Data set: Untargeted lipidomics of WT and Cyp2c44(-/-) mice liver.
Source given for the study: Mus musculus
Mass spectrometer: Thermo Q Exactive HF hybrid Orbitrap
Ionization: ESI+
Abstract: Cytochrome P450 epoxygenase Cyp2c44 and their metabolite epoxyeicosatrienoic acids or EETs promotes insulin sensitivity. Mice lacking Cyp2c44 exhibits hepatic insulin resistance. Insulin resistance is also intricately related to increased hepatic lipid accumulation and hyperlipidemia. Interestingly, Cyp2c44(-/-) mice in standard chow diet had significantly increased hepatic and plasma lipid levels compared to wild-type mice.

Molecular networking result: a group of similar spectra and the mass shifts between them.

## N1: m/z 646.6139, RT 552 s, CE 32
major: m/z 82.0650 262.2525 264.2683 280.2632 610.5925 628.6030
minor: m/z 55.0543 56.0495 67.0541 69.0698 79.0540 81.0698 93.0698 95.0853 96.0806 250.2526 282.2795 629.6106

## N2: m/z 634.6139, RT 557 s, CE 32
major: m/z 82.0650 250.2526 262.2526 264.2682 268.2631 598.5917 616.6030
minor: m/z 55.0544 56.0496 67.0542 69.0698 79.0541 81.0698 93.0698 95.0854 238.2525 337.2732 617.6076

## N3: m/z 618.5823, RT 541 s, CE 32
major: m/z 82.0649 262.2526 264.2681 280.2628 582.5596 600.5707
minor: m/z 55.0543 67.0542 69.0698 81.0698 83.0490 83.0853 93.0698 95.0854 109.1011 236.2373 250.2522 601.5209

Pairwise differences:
N2 to N1: +12.0000, +C
N3 to N1: +28.0316, +C2H4

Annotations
N2: Ion C41H80NO3+, likely [M+H]+ of C41H79NO3; structure open.
N1: Ion C42H80NO3+, likely [M+H]+ of C42H79NO3; structure open. Class: Sphingolipids.
N3: Lipid: Cer 40:3;O2 (C40H75NO3, [M+H]+).
